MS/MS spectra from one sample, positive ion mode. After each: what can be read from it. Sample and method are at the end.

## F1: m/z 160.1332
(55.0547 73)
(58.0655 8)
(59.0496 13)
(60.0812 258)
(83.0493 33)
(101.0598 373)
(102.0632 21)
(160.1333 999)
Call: Peaks explained: 101.0598 C5H9O2+, 83.0493 C5H7O+, 60.0812 C3H10N+, 55.0547 C4H7+. The ion is C8H18NO2+. Estimated probability 1.00. Retention 0.3 min.

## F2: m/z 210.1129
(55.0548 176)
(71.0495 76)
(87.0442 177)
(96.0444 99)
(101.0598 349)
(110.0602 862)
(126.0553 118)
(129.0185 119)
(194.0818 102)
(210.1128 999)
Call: Assigned ions: 110.0602 C6H8NO+, 101.0598 C5H9O2+, 87.0442 C4H7O2+. The ion is C11H16NO3+. Estimated probability 0.99. Retention 0.3 min.

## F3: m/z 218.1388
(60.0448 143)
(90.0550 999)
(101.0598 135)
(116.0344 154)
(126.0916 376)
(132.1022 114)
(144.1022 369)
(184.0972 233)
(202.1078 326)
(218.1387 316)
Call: Main product ions: 202.1078 C9H16NO4+, 144.1022 C7H14NO2+, 126.0916 C7H12NO+, 90.0550 C3H8NO2+. The ion is C10H20NO4+. Class: Carboxylic acids and derivatives. Estimated probability 1.00. Retention 0.6 min.

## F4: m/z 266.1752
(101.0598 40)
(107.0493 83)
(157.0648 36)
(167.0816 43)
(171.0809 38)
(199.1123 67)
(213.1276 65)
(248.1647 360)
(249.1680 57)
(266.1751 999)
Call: Peaks explained: 248.1647 C15H22NO2+, 107.0493 C7H7O+. The ion is C15H24NO3+. Estimated probability 0.98. Retention 0.6 min.

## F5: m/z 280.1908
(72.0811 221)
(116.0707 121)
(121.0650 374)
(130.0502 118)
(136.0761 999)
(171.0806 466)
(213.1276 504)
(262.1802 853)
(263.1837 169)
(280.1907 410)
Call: Peaks explained: 262.1802 C16H24NO2+, 213.1276 C15H17O+, 136.0761 C8H10NO+. The ion is C16H26NO3+. Estimated probability 0.99. Retention 0.6 min.

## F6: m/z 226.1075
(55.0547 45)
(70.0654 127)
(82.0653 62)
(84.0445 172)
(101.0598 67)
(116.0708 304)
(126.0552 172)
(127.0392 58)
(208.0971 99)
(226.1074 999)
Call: Main product ions: 126.0552 C6H8NO2+, 116.0708 C5H10NO2+, 84.0445 C4H6NO+. The ion is C11H16NO4+. Estimated probability 0.98. Retention 0.7 min.

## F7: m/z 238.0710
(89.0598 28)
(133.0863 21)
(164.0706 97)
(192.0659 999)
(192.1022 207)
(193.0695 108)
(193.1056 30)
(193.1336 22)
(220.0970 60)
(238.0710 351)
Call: C11H12NO5+; most likely C11H11NO5 as [M+H]+. No structure assigned. Estimated probability 0.95. Retention 0.7 min.

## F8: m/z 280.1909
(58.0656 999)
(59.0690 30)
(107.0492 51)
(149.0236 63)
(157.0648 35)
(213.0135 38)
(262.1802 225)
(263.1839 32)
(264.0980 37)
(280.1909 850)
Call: C16H26NO3+; most likely C16H25NO3 as [M+H]+. No structure assigned. Estimated probability 0.98. Retention 0.8 min.
Structure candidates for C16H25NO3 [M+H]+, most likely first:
8% Axomadol, COc1cccc(C2(O)CC(O)CCC2CN(C)C)c1
8% CN(C)CC(c1ccc(O)cc1)C1(O)CCCC(O)C1
4% CN(C)CC(c1ccc(O)cc1)C1(O)CCC(O)CC1
80% none of these

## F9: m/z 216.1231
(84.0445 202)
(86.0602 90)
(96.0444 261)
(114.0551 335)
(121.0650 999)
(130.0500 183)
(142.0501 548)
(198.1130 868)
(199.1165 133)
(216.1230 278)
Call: C10H18NO4+; most likely C10H17NO4 as [M+H]+. No structure assigned. Estimated probability 0.97. Retention 0.9 min.
Structure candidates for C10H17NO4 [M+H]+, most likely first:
42% CC(C)(O)CCN1C(=O)CCC1C(=O)O
58% none of these

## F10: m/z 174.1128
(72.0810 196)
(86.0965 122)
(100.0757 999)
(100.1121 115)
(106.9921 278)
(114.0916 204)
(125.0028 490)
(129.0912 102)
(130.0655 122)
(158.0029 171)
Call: The ion is C8H16NO3+. Possibly formed in the source. Estimated probability 0.97. Retention 1.1 min.

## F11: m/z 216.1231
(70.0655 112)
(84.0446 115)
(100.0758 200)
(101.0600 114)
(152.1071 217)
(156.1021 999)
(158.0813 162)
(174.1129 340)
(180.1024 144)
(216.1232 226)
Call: C10H18NO4+; most likely C10H17NO4 as [M+H]+. No structure assigned. Estimated probability 0.82. Retention 1.1 min.

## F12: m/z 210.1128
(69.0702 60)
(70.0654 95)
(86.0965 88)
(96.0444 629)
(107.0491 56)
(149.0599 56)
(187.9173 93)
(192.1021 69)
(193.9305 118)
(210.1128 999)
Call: The ion is C11H16NO3+. Estimated probability 0.96. Retention 1.3 min.

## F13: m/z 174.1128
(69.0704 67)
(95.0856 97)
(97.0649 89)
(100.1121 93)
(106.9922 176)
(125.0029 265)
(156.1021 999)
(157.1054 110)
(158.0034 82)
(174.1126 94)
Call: Peaks explained: 156.1021 C8H14NO2+, 95.0856 C7H11+. C8H16NO3+; most likely C8H15NO3 as [M+H]+. No structure assigned. Estimated probability 0.80. Retention 1.4 min.
Structure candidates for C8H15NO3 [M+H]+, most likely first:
10% 8-amino-3-oxooctanoic acid, NCCCCCC(=O)CC(=O)O
90% none of these

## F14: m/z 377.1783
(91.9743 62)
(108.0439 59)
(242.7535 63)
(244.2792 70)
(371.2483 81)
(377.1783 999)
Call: Unassigned. Retention 1.5 min.

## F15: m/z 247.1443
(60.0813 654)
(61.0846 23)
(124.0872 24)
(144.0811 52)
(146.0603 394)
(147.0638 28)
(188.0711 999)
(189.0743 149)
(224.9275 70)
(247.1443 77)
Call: Hypaphorine, C14H18N2O2, [M+H]+, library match (level 2). SMILES C[N+](C)(C)C(Cc1c[nH]c2ccccc12)C(=O)[O-]. Compound class: Organic acids and derivatives > Carboxylic acids and derivatives. Retention 1.5 min.

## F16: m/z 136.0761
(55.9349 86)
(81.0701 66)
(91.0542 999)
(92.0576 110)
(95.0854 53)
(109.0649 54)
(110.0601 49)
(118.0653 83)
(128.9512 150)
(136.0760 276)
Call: The ion is C8H10NO+. Class: Benzene and substituted derivatives. Estimated probability 0.99. Retention 1.8 min.

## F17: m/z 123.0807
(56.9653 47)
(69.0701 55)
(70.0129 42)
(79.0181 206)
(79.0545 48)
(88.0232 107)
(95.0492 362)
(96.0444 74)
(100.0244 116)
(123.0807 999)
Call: Main product ions: 95.0492 C6H7O+, 79.0545 C6H7+, 79.0181 C5H3O+, 69.0701 C5H9+. The ion is C8H11O+. Possibly formed in the source. Estimated probability 0.99. Retention 2.0 min.

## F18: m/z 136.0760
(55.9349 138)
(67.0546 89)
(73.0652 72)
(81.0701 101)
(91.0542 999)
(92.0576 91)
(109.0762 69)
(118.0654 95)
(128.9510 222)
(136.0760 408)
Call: Fragments: 91.0542 C7H7+, 81.0701 C6H9+. The ion is C8H10NO+. Estimated probability 1.00. Retention 2.0 min.

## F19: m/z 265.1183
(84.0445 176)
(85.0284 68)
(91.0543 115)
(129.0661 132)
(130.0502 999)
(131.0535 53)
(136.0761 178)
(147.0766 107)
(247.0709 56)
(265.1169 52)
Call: [M+H]+ of Phenylacetylglutamine (C13H16N2O4); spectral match. C(CCC(N)=O)(NC(=O)Cc1ccccc1)C(=O)O. (Organic acids and derivatives > Carboxylic acids and derivatives). Retention 2.1 min.

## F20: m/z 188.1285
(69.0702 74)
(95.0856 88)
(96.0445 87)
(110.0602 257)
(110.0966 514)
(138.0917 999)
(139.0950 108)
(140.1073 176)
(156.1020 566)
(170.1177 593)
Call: The ion is C9H18NO3+. Estimated probability 1.00. Retention 2.2 min.

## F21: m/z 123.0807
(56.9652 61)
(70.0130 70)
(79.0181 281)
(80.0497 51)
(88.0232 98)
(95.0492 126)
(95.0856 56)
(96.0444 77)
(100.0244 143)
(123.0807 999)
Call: C8H11O+; most likely C8H10O as [M+H]+. No structure assigned. Estimated probability 0.95. Retention 2.2 min.

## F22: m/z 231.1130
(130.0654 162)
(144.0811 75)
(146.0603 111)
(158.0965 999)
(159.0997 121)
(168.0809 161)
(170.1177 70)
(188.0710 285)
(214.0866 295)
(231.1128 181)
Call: Assigned ions: 214.0866 C13H12NO2+, 188.0710 C11H10NO2+, 158.0965 C11H12N+. C13H14N2O2, seen as [M+H]+. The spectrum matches Tetrahydroharman-3-carboxylic acid, CC1NC(C(=O)O)Cc2c1[nH]c1ccccc21 (MSI level 2). Compound class: Alkaloids and derivatives / Harmala alkaloids. Retention 2.3 min.

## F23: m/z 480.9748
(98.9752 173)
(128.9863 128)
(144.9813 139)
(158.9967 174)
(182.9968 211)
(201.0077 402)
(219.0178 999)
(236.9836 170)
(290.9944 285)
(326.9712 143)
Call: Unknown. Retention 2.4 min.

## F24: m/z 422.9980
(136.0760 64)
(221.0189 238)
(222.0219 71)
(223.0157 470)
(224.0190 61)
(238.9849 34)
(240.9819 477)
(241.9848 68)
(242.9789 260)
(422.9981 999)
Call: No annotation. Retention 2.4 min.

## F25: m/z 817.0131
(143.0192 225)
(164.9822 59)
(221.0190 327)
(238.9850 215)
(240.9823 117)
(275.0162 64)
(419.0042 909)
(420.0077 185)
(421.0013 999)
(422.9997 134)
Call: Unassigned. Retention 2.4 min.

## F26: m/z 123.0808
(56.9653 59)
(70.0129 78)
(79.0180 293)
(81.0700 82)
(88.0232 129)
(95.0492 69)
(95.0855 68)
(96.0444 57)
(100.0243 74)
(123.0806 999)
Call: C8H11O+; most likely C8H10O as [M+H]+. No structure assigned. Estimated probability 0.96. Retention 2.4 min.

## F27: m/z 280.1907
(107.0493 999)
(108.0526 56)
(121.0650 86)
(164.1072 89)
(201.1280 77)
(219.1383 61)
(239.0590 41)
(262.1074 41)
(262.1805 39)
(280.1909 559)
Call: The ion is C16H26NO3+. Estimated probability 0.98. Retention 2.7 min.

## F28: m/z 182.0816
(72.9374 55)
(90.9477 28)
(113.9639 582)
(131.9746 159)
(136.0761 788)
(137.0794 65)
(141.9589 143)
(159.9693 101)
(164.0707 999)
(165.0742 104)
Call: C9H12NO3+; most likely C9H11NO3 as [M+H]+. No structure assigned. Estimated probability 0.90. Retention 2.9 min.

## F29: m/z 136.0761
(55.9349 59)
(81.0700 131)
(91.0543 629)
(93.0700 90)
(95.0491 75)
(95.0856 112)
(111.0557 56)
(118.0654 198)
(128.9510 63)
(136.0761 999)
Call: Main product ions: 118.0654 C8H8N+, 91.0543 C7H7+, 81.0700 C6H9+. The ion is C8H10NO+. Estimated probability 1.00. Retention 2.9 min.

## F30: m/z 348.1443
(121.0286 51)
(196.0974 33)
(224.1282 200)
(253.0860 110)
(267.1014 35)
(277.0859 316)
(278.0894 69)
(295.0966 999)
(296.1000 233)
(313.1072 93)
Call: Peaks explained: 295.0966 C18H15O4+, 277.0859 C18H13O3+. The ion is C18H22NO6+. Estimated probability 0.99. Retention 3.0 min.
